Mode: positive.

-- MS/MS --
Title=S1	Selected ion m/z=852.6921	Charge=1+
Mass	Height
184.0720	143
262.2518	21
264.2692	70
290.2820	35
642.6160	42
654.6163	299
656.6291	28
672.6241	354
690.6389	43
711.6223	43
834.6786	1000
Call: Likely formula C50H93NO9 ([M+H]+, ion C50H94NO9+). Eluted at 479 s.
Peaks:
  834.6786 C50H92NO8+ (H2O lost)
  690.6389 C44H84NO4+
  264.2692 C18H34N+

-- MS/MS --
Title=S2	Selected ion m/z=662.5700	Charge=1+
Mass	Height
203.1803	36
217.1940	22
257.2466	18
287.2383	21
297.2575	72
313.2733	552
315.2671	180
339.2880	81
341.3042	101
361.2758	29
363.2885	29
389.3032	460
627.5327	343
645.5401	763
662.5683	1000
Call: DG 16:0_22:4, C41H72O5, [M+NH4]+; diacylglycerol by its class-specific fragments. Eluted at 480 s.
Peaks:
  662.5683 C41H76NO5+ precursor
  627.5327 C41H71O4+ (H2O + NH3 lost)
  341.3042 C21H41O3+
  339.2880 C21H39O3+
  315.2671 C22H35O+
  313.2733 C19H37O3+
  297.2575 C22H33+
  203.1803 C15H23+

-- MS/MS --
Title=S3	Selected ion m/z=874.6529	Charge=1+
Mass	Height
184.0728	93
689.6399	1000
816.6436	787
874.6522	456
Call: Composition C48H93NO10P+; not identified further. Eluted at 481 s.
Peaks:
  874.6522 C48H93NO10P+ precursor
  184.0728 C5H15NO4P+

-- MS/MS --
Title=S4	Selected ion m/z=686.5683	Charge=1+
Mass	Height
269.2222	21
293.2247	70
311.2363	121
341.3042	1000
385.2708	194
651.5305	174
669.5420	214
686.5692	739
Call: Formula C41H77NO5 ([M+Na]+), rings plus double bonds: 4. No structure assigned. Eluted at 483 s.
Peaks:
  686.5692 C41H77NNaO5+ precursor
  669.5420 C41H74NaO5+ (NH3 lost)
  385.2708 C23H38NaO3+
  341.3042 C21H41O3+

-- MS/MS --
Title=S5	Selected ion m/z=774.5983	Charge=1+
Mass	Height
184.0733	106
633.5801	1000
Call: Composition C43H85NO8P+; not identified further. Eluted at 486 s.
Peaks:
  633.5801 C41H77O4+
  184.0733 C5H15NO4P+

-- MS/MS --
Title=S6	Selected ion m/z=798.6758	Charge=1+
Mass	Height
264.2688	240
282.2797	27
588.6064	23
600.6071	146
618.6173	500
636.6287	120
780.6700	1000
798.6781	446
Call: Composition C47H92NO8+; not identified further. Eluted at 486 s.
Peaks:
  798.6781 C47H92NO8+ precursor
  780.6700 C47H90NO7+ (H2O lost)
  636.6287 C41H82NO3+
  618.6173 C41H80NO2+
  600.6071 C41H78NO+
  264.2688 C18H34N+

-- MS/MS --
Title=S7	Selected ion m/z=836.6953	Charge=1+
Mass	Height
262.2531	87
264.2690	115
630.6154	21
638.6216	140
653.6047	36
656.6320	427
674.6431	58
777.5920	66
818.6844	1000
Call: Likely formula C50H93NO8 ([M+H]+, ion C50H94NO8+). Likely class: Sphingolipids. Eluted at 486 s.
Peaks:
  818.6844 C50H92NO7+ (H2O lost)
  674.6431 C44H84NO3+
  264.2690 C18H34N+
  262.2531 C18H32N+

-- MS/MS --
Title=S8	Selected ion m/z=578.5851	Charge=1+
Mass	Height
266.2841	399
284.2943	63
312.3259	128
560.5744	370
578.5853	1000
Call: Composition C38H76NO2+; not identified further. Eluted at 490 s.
Peaks:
  578.5853 C38H76NO2+ precursor
  560.5744 C38H74NO+ (H2O lost)
  312.3259 C20H42NO+
  284.2943 C18H38NO+
  266.2841 C18H36N+

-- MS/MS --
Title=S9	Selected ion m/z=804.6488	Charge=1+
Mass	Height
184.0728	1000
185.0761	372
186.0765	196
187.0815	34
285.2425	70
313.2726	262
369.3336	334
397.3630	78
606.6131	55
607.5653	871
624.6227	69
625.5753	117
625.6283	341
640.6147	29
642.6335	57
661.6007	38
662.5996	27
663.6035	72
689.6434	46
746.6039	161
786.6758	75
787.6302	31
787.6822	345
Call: Level 3: PC 37:0 | C45H90NO8P | [M+H]+. Eluted at 491 s.
Peaks:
  746.6039 C42H85NO7P+ (C3H6O lost)
  663.6035 C39H84O5P+
  625.6283 C44H81O+
  625.5753 C39H77O5+
  607.5653 C39H75O4+
  313.2726 C19H37O3+
  285.2425 C17H33O3+
  184.0728 C5H15NO4P+

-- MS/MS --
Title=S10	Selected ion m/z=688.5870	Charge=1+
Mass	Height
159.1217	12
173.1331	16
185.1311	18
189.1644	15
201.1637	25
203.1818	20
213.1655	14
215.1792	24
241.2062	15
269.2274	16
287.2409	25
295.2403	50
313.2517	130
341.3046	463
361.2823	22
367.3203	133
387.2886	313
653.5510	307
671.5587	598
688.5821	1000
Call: Head-group and chain ions give diacylglycerol: DG 18:0_22:5, C43H74O5, [M+NH4]+. Eluted at 494 s.
Peaks:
  688.5821 C43H78NO5+ precursor
  671.5587 C43H75O5+ (NH3 lost)
  653.5510 C43H73O4+ (H2O + NH3 lost)
  387.2886 C25H39O3+
  367.3203 C23H43O3+
  341.3046 C21H41O3+
  313.2517 C22H33O+
  215.1792 C16H23+
  201.1637 C15H21+

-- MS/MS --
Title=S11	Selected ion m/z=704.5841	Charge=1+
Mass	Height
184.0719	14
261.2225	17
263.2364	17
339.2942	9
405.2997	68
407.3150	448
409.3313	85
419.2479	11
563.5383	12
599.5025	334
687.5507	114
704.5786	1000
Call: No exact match. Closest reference: DG 36:4 ([M+NH4]+ 634.5405), shifted by +70.0419 (+C4H6O). 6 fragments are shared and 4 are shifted. Formula C43H74O6, [M+NH4]+. The link is tentative. Eluted at 501 s.
Peaks:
  704.5786 C43H78NO6+ precursor
  599.5025 C39H67O4+
  409.3313 C25H45O4+
  407.3150 C25H43O4+
  405.2997 C25H41O4+
  263.2364 C18H31O+
  261.2225 C18H29O+

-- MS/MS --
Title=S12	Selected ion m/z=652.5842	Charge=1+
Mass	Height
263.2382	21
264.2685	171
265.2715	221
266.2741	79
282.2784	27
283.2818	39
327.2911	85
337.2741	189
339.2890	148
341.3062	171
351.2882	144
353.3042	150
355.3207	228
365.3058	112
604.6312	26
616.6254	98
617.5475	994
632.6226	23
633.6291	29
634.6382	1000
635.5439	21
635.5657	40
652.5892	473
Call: Level 3: DG 37:2 | C40H74O5 | [M+NH4]+. Eluted at 503 s.
Peaks:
  652.5892 C40H78NO5+ precursor
  365.3058 C23H41O3+
  355.3207 C22H43O3+
  353.3042 C22H41O3+
  351.2882 C22H39O3+
  341.3062 C21H41O3+
  339.2890 C21H39O3+
  337.2741 C21H37O3+
  327.2911 C20H39O3+
  264.2685 C18H34N+

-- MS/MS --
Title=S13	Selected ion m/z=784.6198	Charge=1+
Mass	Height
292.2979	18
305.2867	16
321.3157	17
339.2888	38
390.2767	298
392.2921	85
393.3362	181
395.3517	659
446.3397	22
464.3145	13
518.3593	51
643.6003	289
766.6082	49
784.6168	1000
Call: Tentative: PE O-40:3 (C45H86NO7P, [M+H]+). Eluted at 503 s.
Peaks:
  784.6168 C45H87NO7P+ precursor
  766.6082 C45H85NO6P+ (H2O lost)
  643.6003 C43H79O3+
  518.3593 C27H53NO6P+
  464.3145 C23H47NO6P+
  446.3397 C24H49NO4P+
  395.3517 C25H47O3+
  393.3362 C25H45O3+
  390.2767 C20H41NO4P+
  339.2888 C21H39O3+
  321.3157 C22H41O+

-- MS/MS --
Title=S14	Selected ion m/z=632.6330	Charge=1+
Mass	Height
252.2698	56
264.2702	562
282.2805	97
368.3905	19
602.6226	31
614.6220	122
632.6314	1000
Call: Composition C42H82NO2+; not identified further. Eluted at 505 s.
Peaks:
  632.6314 C42H82NO2+ precursor
  614.6220 C42H80NO+ (H2O lost)
  602.6226 C41H80NO+ (CH2O lost)
  282.2805 C18H36NO+
  264.2702 C18H34N+
  252.2698 C17H34N+

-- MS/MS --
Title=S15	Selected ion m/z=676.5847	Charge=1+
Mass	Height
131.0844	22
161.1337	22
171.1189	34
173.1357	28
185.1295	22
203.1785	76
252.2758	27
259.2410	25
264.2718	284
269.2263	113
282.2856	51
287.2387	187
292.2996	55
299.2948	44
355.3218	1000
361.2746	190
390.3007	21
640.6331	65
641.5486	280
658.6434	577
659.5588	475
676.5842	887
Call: Fragments are those of a diacylglycerol. Mass fits DG 19:0_20:4, C42H74O5, as [M+NH4]+. Chain lengths come from the fragments; sn-positions and double-bond positions are open. Eluted at 506 s.
Peaks:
  676.5842 C42H78NO5+ precursor
  659.5588 C42H75O5+ (NH3 lost)
  641.5486 C42H73O4+ (H2O + NH3 lost)
  361.2746 C23H37O3+
  355.3218 C22H43O3+
  299.2948 C19H39O2+
  292.2996 C20H38N+
  287.2387 C20H31O+
  269.2263 C20H29+

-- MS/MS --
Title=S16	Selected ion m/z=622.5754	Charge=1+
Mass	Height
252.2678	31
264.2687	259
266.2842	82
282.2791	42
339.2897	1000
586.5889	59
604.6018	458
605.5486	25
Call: Composition C39H76NO4+; not identified further. Likely class: Glycerolipids. Eluted at 511 s.
Peaks:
  339.2897 C21H39O3+
  282.2791 C18H36NO+
  266.2842 C18H36N+
  264.2687 C18H34N+

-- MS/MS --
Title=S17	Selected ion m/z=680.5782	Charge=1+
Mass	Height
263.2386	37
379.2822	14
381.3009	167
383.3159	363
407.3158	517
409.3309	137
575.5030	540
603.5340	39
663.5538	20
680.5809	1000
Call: Likely formula C41H74O6 ([M+NH4]+, ion C41H78NO6+). Eluted at 514 s.
Peaks:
  680.5809 C41H78NO6+ precursor
  603.5340 C39H71O4+ (C2H7NO2 lost)
  575.5030 C37H67O4+
  409.3309 C25H45O4+
  407.3158 C25H43O4+
  383.3159 C23H43O4+
  381.3009 C23H41O4+
  263.2386 C18H31O+

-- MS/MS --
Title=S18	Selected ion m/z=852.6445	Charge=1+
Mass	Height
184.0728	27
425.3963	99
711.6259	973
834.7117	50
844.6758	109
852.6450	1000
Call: PE 44:4, C49H90NO8P, [M+H]+; phosphatidylethanolamine by its class-specific fragments. Sum composition; the individual chains are not resolved. Eluted at 519 s.
Peaks:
  852.6450 C49H91NO8P+ precursor
  711.6259 C47H83O4+

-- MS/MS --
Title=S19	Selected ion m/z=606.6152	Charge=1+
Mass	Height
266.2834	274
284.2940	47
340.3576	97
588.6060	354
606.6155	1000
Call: Composition C40H80NO2+; not identified further. Likely class: Sphingolipids. Eluted at 520 s.
Ranked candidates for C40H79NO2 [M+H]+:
  N-[(E,2S,3R)-3-hydroxyoctadec-4-en-2-yl]docosanamide, CCCCCCCCCCCCCC=CC(O)C(C)NC(=O)CCCCCCCCCCCCCCCCCCCCC: 0.43
  CCCCCCCCCCCCCC=CC(O)CCNC(=O)CCCCCCCCCCCCCCCCCCCCC (in silico): 0.03
  CCCCCCCCCCCCCC=CCC(CO)NC(=O)CCCCCCCCCCCCCCCCCCCCC (in silico): 0.03
  none of these: 0.51
Peaks:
  606.6155 C40H80NO2+ precursor
  588.6060 C40H78NO+ (H2O lost)
  340.3576 C22H46NO+
  284.2940 C18H38NO+
  266.2834 C18H36N+

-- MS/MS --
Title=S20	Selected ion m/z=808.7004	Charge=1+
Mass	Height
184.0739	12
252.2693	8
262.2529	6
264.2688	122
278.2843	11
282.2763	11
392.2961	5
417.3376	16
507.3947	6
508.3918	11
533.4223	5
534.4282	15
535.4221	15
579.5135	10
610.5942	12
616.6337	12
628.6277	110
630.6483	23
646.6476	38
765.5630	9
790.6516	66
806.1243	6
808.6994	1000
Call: Likely formula C49H95NO8 ([M+H-H2O]+, ion C49H94NO7+). Eluted at 521 s.
Peaks:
  808.6994 C49H94NO7+ precursor
  646.6476 C43H84NO2+
  628.6277 C39H82NO4+
  535.4221 C32H57NO5+•
  534.4282 C33H58O5+•
  417.3376 C27H45O3+
  392.2961 C27H38NO+
  278.2843 C19H36N+
  264.2688 C18H34N+
  262.2529 C18H32N+
  252.2693 C17H34N+
  184.0739 C9H12O4+•

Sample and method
Sample origin: Mus musculus
Study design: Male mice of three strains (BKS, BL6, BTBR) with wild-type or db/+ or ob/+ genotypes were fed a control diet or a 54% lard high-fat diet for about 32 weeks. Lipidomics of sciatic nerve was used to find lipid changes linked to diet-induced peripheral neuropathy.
Run details: time: 36 weeks of age; genotype: db/+ heterozygote; strain: BKS (C57BLKS/J); treatment: high-fat diet (54% kcal lard); method: QTOF positive mode; material: sciatic nerve
Data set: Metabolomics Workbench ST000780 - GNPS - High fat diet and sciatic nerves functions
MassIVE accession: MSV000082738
